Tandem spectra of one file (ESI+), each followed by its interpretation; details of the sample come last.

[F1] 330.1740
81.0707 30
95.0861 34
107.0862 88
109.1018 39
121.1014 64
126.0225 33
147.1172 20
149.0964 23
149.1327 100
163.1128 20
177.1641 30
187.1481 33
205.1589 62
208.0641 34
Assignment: Ion formula C16H28NO4S+; adduct and structure open. Eluted at 1076 s.
Fragment ions: m/z 81.0707 C6H9+; m/z 95.0861 C7H11+; m/z 107.0862 C8H11+; m/z 109.1018 C8H13+; m/z 121.1014 C9H13+; m/z 126.0225 C2H8NO3S+; m/z 147.1172 C11H15+; m/z 149.0964 C10H13O+; m/z 149.1327 C11H17+; m/z 163.1128 C11H15O+; m/z 177.1641 C13H21+; m/z 187.1481 C14H19+; m/z 205.1589 C14H21O+; m/z 208.0641 C7H14NO4S+

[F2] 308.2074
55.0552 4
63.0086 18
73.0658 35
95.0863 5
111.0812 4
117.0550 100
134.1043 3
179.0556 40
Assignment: Likely formula C14H26O6 ([M+NH4]+, ion C14H30NO6+). Eluted at 1051 s.
Structure candidates for C14H26O6 [M+NH4]+, most likely first: CC(OC(=O)OC(C)(C)C)C(C)OC(=O)OC(C)(C)C 0.11; CC(C)(C)OC(=O)OCCCCOC(=O)OC(C)(C)C (in silico) 0.08; butan-2-yl 3-butan-2-yloxycarbonyloxybutan-2-yl carbonate, CCC(C)OC(=O)OC(C)C(C)OC(=O)OC(C)CC 0.04; none of these 0.77
Fragment ions: m/z 55.0552 C4H7+; m/z 63.0086 CH3O3+; m/z 73.0658 C4H9O+; m/z 95.0863 C7H11+; m/z 117.0550 C5H9O3+; m/z 179.0556 C6H11O6+

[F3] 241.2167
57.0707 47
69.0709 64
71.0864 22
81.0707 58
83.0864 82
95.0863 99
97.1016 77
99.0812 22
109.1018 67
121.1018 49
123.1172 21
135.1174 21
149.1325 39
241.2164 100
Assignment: Ion formula C15H29O2+; adduct and structure open. Eluted at 1061 s.
Fragment ions: m/z 57.0707 C4H9+; m/z 69.0709 C5H9+; m/z 71.0864 C5H11+; m/z 81.0707 C6H9+; m/z 83.0864 C6H11+; m/z 95.0863 C7H11+; m/z 97.1016 C7H13+; m/z 99.0812 C6H11O+; m/z 109.1018 C8H13+; m/z 121.1018 C9H13+; m/z 123.1172 C9H15+; m/z 241.2164 precursor

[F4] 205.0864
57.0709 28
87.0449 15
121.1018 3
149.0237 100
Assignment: Ion formula C12H13O3+; adduct and structure open. Eluted at 1104 s.
Fragment ions: m/z 57.0709 C4H9+; m/z 87.0449 C4H7O2+; m/z 149.0237 C8H5O3+ loss of C4H8

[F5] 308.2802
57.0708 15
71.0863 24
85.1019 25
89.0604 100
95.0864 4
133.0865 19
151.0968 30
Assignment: Likely formula C16H34O4 ([M+NH4]+, ion C16H38NO4+). Eluted at 1059 s.
Structure candidates for C16H34O4 [M+NH4]+, most likely first: 2-[2-(2-decoxyethoxy)ethoxy]ethanol, CCCCCCCCCCOCCOCCOCCO 0.49; 2-[2-[2-(8-methylnonoxy)ethoxy]ethoxy]ethanol, CC(C)CCCCCCCOCCOCCOCCO 0.14; 2-[2-[2-(3-methylnonoxy)ethoxy]ethoxy]ethanol, CCCCCCC(C)CCOCCOCCOCCO 0.06; 2-[2-[2-(7-methylnonoxy)ethoxy]ethoxy]ethanol, CCC(C)CCCCCCOCCOCCOCCO 0.04; none of these 0.27
Fragment ions: m/z 57.0708 C4H9+; m/z 71.0863 C5H11+; m/z 85.1019 C6H13+; m/z 151.0968 C6H15O4+

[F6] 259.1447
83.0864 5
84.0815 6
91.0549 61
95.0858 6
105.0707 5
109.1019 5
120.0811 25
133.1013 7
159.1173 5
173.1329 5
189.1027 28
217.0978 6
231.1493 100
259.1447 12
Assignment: Ion formula C15H19N2O2+; adduct and structure open. Eluted at 1055 s.
Structure candidates for C15H18N2O2 [M+H]+, most likely first: 3-benzyl-6-(2-methylpropylidene)piperazine-2,5-dione, CC(C)C=C1NC(=O)C(Cc2ccccc2)NC1=O 0.43; O=C1NC(Cc2ccccc2)C(=O)N2CCCCC12 0.03; none of these 0.54
Fragment ions: m/z 83.0864 C6H11+; m/z 84.0815 C5H10N+; m/z 91.0549 C7H7+; m/z 95.0858 C7H11+; m/z 105.0707 C8H9+; m/z 109.1019 C8H13+; m/z 120.0811 C8H10N+; m/z 133.1013 C10H13+; m/z 159.1173 C12H15+; m/z 173.1329 C13H17+ loss of C2H2N2O2; m/z 189.1027 C11H13N2O+ loss of C4H6O; m/z 217.0978 C12H13N2O2+ loss of C3H6; m/z 231.1493 C14H19N2O+ loss of CO; m/z 259.1447 precursor

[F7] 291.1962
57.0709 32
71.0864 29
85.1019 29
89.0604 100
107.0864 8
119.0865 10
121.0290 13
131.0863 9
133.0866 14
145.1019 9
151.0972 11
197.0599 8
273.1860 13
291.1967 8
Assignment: Likely formula C18H26O3 ([M+H]+, ion C18H27O3+). Eluted at 1058 s.
Fragment ions: m/z 57.0709 C4H9+; m/z 71.0864 C5H11+; m/z 85.1019 C6H13+; m/z 107.0864 C8H11+; m/z 119.0865 C9H11+; m/z 121.0290 C7H5O2+; m/z 131.0863 C10H11+; m/z 145.1019 C11H13+; m/z 273.1860 C18H25O2+ loss of H2O; m/z 291.1967 precursor

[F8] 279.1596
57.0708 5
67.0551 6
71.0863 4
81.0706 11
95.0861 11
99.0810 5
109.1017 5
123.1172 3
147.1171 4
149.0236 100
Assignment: Level 3: C16H22O4 | [M+H]+ | Dibutyl phthalate or isomer | CCCCOC(=O)c1ccccc1C(=O)OCCCC The spectrum does not separate it from Diisobutyl phthalate (CC(C)COC(=O)c1ccccc1C(=O)OCC(C)C). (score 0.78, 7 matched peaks). Eluted at 1110 s.
Fragment ions: m/z 57.0708 C4H9+; m/z 67.0551 C5H7+; m/z 81.0706 C6H9+; m/z 95.0861 C7H11+; m/z 109.1017 C8H13+; m/z 123.1172 C9H15+; m/z 149.0236 C8H5O3+

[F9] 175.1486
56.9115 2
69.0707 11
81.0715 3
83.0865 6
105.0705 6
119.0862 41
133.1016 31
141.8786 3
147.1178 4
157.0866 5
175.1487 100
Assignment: Ion formula C13H19+; adduct and structure open. Eluted at 1060 s.
Structure candidates for C13H20O [M+H-H2O]+, most likely first: 2,5,5-trimethyl-1,3,6,7-tetrahydronaphthalen-2-ol, CC1(O)CC=C2C(=CCCC2(C)C)C1 0.12; CC1=CC2=CC(O)CC(C)(C)C2CC1 (in silico) 0.03; none of these 0.85
Fragment ions: m/z 69.0707 C5H9+; m/z 83.0865 C6H11+ loss of C7H8; m/z 105.0705 C8H9+ loss of C5H10; m/z 119.0862 C9H11+ loss of C4H8; m/z 133.1016 C10H13+ loss of C3H6; m/z 147.1178 C11H15+ loss of C2H4; m/z 175.1487 precursor

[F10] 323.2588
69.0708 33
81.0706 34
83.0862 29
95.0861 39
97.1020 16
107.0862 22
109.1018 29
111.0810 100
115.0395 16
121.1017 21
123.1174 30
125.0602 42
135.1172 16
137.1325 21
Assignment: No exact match. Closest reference: FA 18:1 ([M+H-H2O]+ 265.2526), shifted by +58.0055 (+C2H2O2). That gives C20H35O3+. The link is tentative. Eluted at 1068 s.
Fragment ions: m/z 69.0708 C5H9+; m/z 81.0706 C6H9+; m/z 83.0862 C6H11+; m/z 95.0861 C7H11+; m/z 97.1020 C7H13+; m/z 107.0862 C8H11+; m/z 109.1018 C8H13+; m/z 111.0810 C7H11O+; m/z 115.0395 C5H7O3+; m/z 121.1017 C9H13+; m/z 123.1174 C9H15+; m/z 125.0602 C7H9O2+; m/z 135.1172 C10H15+; m/z 137.1325 C10H17+

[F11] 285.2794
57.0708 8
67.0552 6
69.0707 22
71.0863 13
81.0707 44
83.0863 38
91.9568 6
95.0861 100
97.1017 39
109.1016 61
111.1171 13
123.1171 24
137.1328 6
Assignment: Ion formula C18H37O2+; adduct and structure open. Eluted at 1081 s.
Fragment ions: m/z 57.0708 C4H9+; m/z 67.0552 C5H7+; m/z 69.0707 C5H9+; m/z 71.0863 C5H11+; m/z 81.0707 C6H9+; m/z 83.0863 C6H11+; m/z 95.0861 C7H11+; m/z 97.1017 C7H13+; m/z 109.1016 C8H13+; m/z 111.1171 C8H15+; m/z 123.1171 C9H15+; m/z 137.1328 C10H17+

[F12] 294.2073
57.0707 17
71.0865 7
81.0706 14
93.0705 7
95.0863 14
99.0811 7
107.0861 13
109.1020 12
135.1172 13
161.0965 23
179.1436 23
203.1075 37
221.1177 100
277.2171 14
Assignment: Likely formula C17H24O3 ([M+NH4]+, ion C17H28NO3+). Eluted at 1060 s.
Fragment ions: m/z 57.0707 C4H9+; m/z 71.0865 C5H11+; m/z 81.0706 C6H9+; m/z 93.0705 C7H9+; m/z 95.0863 C7H11+; m/z 99.0811 C6H11O+; m/z 107.0861 C8H11+; m/z 109.1020 C8H13+; m/z 135.1172 C10H15+; m/z 161.0965 C11H13O+; m/z 179.1436 C12H19O+; m/z 221.1177 C13H17O3+ loss of C4H11N

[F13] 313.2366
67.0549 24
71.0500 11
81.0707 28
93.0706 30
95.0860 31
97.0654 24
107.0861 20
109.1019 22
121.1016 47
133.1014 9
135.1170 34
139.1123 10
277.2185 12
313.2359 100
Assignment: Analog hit: FA 18:1;O2 | [M+H]+ | delta -2.0157 | -H2. That gives C18H32O4 ([M+H]+). The formula is firmer than the structure. Eluted at 1063 s.
Fragment ions: m/z 67.0549 C5H7+; m/z 71.0500 C4H7O+; m/z 81.0707 C6H9+; m/z 93.0706 C7H9+; m/z 95.0860 C7H11+; m/z 97.0654 C6H9O+; m/z 107.0861 C8H11+; m/z 109.1019 C8H13+; m/z 121.1016 C9H13+; m/z 133.1014 C10H13+; m/z 135.1170 C10H15+; m/z 139.1123 C9H15O+; m/z 277.2185 C18H29O2+ loss of 2 H2O; m/z 313.2359 precursor

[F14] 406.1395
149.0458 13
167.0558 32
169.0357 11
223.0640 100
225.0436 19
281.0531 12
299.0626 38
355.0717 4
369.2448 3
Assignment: No annotation. Eluted at 1084 s.

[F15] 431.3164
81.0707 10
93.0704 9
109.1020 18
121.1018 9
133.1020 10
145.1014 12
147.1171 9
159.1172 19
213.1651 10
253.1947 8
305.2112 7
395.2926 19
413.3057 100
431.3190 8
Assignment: Ion formula C27H43O4+; adduct and structure open. Likely class: Steroids and steroid derivatives. Eluted at 1097 s.
Fragment ions: m/z 81.0707 C6H9+; m/z 93.0704 C7H9+; m/z 109.1020 C8H13+; m/z 121.1018 C9H13+; m/z 133.1020 C10H13+; m/z 145.1014 C11H13+; m/z 147.1171 C11H15+; m/z 159.1172 C12H15+; m/z 213.1651 C16H21+; m/z 305.2112 C19H29O3+; m/z 413.3057 C27H41O3+ loss of H2O; m/z 431.3190 precursor

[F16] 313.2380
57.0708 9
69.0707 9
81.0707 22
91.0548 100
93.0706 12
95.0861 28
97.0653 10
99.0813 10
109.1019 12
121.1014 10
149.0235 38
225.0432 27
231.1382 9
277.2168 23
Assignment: Ion formula C18H33O4+; adduct and structure open. Eluted at 1094 s.
Fragment ions: m/z 57.0708 C4H9+; m/z 69.0707 C5H9+; m/z 81.0707 C6H9+; m/z 91.0548 C7H7+; m/z 93.0706 C7H9+; m/z 95.0861 C7H11+; m/z 97.0653 C6H9O+; m/z 99.0813 C6H11O+; m/z 109.1019 C8H13+; m/z 121.1014 C9H13+; m/z 277.2168 C18H29O2+ loss of 2 H2O

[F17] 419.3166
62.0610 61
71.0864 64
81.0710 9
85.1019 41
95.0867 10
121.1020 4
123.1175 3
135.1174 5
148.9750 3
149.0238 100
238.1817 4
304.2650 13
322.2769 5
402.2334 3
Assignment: Likely formula C26H42O4 ([M+H]+, ion C26H43O4+). Eluted at 1105 s.
Structure candidates for C26H42O4 [M+H]+, most likely first: Maxacalcitol, C=C1C(=CC=C2CCCC3(C)C2CCC3C(C)OCCC(C)(C)O)CC(O)CC1O 0.30; Octyl decyl phthalate, CCCCCCCCCCOC(=O)c1ccccc1C(=O)OCCCCCCCC 0.12; Diisononyl phthalate, CC(C)CCCCCCOC(=O)c1ccccc1C(=O)OCCCCCCC(C)C 0.06; Dinonyl phthalate, CCCCCCCCCOC(=O)c1ccccc1C(=O)OCCCCCCCCC 0.05; none of these 0.47
Fragment ions: m/z 71.0864 C5H11+; m/z 81.0710 C6H9+; m/z 85.1019 C6H13+; m/z 95.0867 C7H11+; m/z 121.1020 C9H13+; m/z 135.1174 C10H15+; m/z 149.0238 C8H5O3+

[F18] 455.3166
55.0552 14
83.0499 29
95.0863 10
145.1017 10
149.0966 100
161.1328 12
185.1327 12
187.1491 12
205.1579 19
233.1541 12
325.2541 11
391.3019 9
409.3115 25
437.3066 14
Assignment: Ion formula C29H43O4+; adduct and structure open. Eluted at 1071 s.
Fragment ions: m/z 55.0552 C4H7+; m/z 83.0499 C5H7O+; m/z 95.0863 C7H11+; m/z 145.1017 C11H13+; m/z 149.0966 C10H13O+; m/z 161.1328 C12H17+; m/z 185.1327 C14H17+; m/z 187.1491 C14H19+; m/z 233.1541 C15H21O2+; m/z 325.2541 C23H33O+; m/z 391.3019 C28H39O+ loss of CH2O2 + H2O; m/z 409.3115 C28H41O2+ loss of CH2O2; m/z 437.3066 C29H41O3+ loss of H2O

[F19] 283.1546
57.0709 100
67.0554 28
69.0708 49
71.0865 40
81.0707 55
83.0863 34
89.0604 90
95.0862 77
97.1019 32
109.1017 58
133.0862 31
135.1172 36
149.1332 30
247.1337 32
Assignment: Likely formula C15H22O5 ([M+H]+, ion C15H23O5+). Eluted at 1098 s.
Fragment ions: m/z 57.0709 C4H9+; m/z 67.0554 C5H7+; m/z 69.0708 C5H9+; m/z 71.0865 C5H11+; m/z 81.0707 C6H9+; m/z 83.0863 C6H11+; m/z 89.0604 C4H9O2+; m/z 95.0862 C7H11+; m/z 97.1019 C7H13+; m/z 109.1017 C8H13+; m/z 133.0862 C6H13O3+; m/z 135.1172 C10H15+; m/z 149.1332 C11H17+; m/z 247.1337 C15H19O3+ loss of 2 H2O

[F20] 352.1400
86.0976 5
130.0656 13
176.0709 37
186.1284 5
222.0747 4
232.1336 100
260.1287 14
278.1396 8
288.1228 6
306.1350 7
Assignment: Likely formula C17H21NO7 ([M+H]+, ion C17H22NO7+). Eluted at 1086 s.
Fragment ions: m/z 86.0976 C5H12N+; m/z 130.0656 C9H8N+; m/z 176.0709 C10H10NO2+; m/z 186.1284 C13H16N+; m/z 232.1336 C14H18NO2+; m/z 260.1287 C15H18NO3+ loss of C2H4O4; m/z 278.1396 C15H20NO4+ loss of C2H2O3; m/z 288.1228 C16H18NO4+ loss of CH2O2 + H2O; m/z 306.1350 C16H20NO5+ loss of CH2O2

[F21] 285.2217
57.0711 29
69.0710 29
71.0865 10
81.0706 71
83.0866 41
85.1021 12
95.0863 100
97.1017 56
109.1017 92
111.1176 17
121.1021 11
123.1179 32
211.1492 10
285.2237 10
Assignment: Ion formula C20H29O+; adduct and structure open. Eluted at 1104 s.
Fragment ions: m/z 57.0711 C4H9+; m/z 69.0710 C5H9+; m/z 71.0865 C5H11+; m/z 81.0706 C6H9+; m/z 83.0866 C6H11+; m/z 85.1021 C6H13+; m/z 95.0863 C7H11+; m/z 97.1017 C7H13+; m/z 109.1017 C8H13+; m/z 111.1176 C8H15+; m/z 121.1021 C9H13+; m/z 123.1179 C9H15+; m/z 211.1492 C16H19+ loss of C4H10O; m/z 285.2237 precursor

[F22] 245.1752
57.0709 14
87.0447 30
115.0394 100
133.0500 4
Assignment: Likely formula C13H24O4 ([M+H]+, ion C13H25O4+). Eluted at 1056 s.
Fragment ions: m/z 57.0709 C4H9+; m/z 87.0447 C4H7O2+; m/z 115.0394 C5H7O3+; m/z 133.0500 C5H9O4+

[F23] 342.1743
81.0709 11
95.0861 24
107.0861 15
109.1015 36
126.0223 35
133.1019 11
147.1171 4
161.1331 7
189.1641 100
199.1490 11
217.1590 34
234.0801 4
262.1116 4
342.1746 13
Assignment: Ion formula C17H28NO4S+; adduct and structure open. Likely class: Prenol lipids. Eluted at 1087 s.
Fragment ions: m/z 81.0709 C6H9+; m/z 95.0861 C7H11+; m/z 107.0861 C8H11+; m/z 109.1015 C8H13+; m/z 126.0223 C2H8NO3S+; m/z 133.1019 C10H13+; m/z 161.1331 C12H17+; m/z 189.1641 C14H21+; m/z 199.1490 C15H19+; m/z 217.1590 C15H21O+; m/z 342.1746 precursor

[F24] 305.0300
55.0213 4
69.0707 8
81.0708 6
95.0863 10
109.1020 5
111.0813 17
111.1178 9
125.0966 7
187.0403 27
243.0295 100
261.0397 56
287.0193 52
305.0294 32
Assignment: Ion formula probably C14H9O8+. Eluted at 1067 s.
Fragment ions: m/z 187.0403 C11H7O3+; m/z 243.0295 C13H7O5+ loss of CH2O3; m/z 261.0397 C13H9O6+ loss of CO2; m/z 305.0294 precursor

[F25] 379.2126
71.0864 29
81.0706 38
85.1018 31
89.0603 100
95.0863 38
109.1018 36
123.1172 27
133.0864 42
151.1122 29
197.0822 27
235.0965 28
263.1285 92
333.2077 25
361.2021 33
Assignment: Likely formula C21H30O6 ([M+H]+, ion C21H31O6+). Eluted at 1059 s.
Fragment ions: m/z 71.0864 C5H11+; m/z 81.0706 C6H9+; m/z 85.1018 C6H13+; m/z 95.0863 C7H11+; m/z 109.1018 C8H13+; m/z 123.1172 C9H15+; m/z 151.1122 C10H15O+; m/z 197.0822 C10H13O4+; m/z 235.0965 C13H15O4+; m/z 263.1285 C15H19O4+; m/z 333.2077 C20H29O4+ loss of CH2O2; m/z 361.2021 C21H29O5+ loss of H2O

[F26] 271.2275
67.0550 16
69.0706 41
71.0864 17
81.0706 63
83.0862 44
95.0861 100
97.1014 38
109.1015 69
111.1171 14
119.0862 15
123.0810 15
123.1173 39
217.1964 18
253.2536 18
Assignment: Level 3: related to the [M+H]+ ion of 8-hydroxy-8-(3-octyloxiran-2-yl)octanoic acid, CCCCCCCCC1OC1C(O)CCCCCCC(=O)O, with -C2H4O (-44.0262 Da). Likely C16H30O3, observed as [M+H]+. Treat the relationship as a lead only. Eluted at 1106 s.
Fragment ions: m/z 67.0550 C5H7+; m/z 69.0706 C5H9+; m/z 71.0864 C5H11+; m/z 81.0706 C6H9+; m/z 83.0862 C6H11+; m/z 95.0861 C7H11+; m/z 97.1014 C7H13+; m/z 109.1015 C8H13+; m/z 111.1171 C8H15+; m/z 123.1173 C9H15+; m/z 217.1964 C16H25+ loss of 3 H2O

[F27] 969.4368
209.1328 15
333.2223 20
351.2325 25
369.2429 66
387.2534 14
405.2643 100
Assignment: No confident match or formula. Eluted at 1100 s.

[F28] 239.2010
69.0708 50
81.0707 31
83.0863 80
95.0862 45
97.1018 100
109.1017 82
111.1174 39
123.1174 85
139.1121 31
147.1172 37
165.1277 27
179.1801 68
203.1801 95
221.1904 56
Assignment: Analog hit: FA 18:2 | [M+H]+ | delta -42.0470 | -C3H6. Likely C15H26O2, observed as [M+H]+. Suggests C3H6 fewer (shorter chain). The scaffold is a hypothesis. Eluted at 1103 s.
Fragment ions: m/z 69.0708 C5H9+; m/z 81.0707 C6H9+; m/z 83.0863 C6H11+; m/z 95.0862 C7H11+; m/z 97.1018 C7H13+; m/z 109.1017 C8H13+; m/z 111.1174 C8H15+; m/z 123.1174 C9H15+; m/z 139.1121 C9H15O+; m/z 165.1277 C11H17O+ loss of C4H10O; m/z 179.1801 C13H23+ loss of C2H4O2; m/z 203.1801 C15H23+ loss of 2 H2O; m/z 221.1904 C15H25O+ loss of H2O

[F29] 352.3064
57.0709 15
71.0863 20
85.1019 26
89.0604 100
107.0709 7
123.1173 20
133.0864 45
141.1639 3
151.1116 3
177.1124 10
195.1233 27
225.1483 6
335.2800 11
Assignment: Likely formula C18H38O5 ([M+NH4]+, ion C18H42NO5+). Likely class: Organooxygen compounds. Eluted at 1056 s.
Structure candidates for C18H38O5 [M+NH4]+, most likely first: 2-[2-[2-(2-decoxyethoxy)ethoxy]ethoxy]ethanol, CCCCCCCCCCOCCOCCOCCOCCO 0.32; 2-[2-[2-[2-(8-methylnonoxy)ethoxy]ethoxy]ethoxy]ethanol, CC(C)CCCCCCCOCCOCCOCCOCCO 0.05; none of these 0.63
Fragment ions: m/z 57.0709 C4H9+; m/z 71.0863 C5H11+; m/z 85.1019 C6H13+; m/z 107.0709 C4H11O3+; m/z 123.1173 C9H15+; m/z 195.1233 C8H19O5+; m/z 335.2800 C18H39O5+ loss of NH3

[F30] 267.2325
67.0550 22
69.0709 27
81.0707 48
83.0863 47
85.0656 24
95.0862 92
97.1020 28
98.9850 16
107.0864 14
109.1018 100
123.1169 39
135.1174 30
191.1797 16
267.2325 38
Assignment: Ion formula C17H31O2+; adduct and structure open. Eluted at 1070 s.
Fragment ions: m/z 67.0550 C5H7+; m/z 69.0709 C5H9+; m/z 81.0707 C6H9+; m/z 83.0863 C6H11+; m/z 85.0656 C5H9O+; m/z 95.0862 C7H11+; m/z 97.1020 C7H13+; m/z 107.0864 C8H11+; m/z 109.1018 C8H13+; m/z 123.1169 C9H15+; m/z 135.1174 C10H15+; m/z 191.1797 C14H23+ loss of C3H8O2; m/z 267.2325 precursor

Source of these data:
Organism or sample type: Mus musculus
Acquired on: Q-Exactive
Study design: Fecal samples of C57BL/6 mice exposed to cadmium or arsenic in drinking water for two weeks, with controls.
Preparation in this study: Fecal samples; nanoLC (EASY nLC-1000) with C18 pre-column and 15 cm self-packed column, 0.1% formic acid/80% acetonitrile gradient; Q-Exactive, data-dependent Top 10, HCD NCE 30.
Sample metadata: material: feces; medium: drinking water; strain: C57BL/6; time: 2 weeks exposure; method: nanoLC Q-Exactive positive DDA
Dataset: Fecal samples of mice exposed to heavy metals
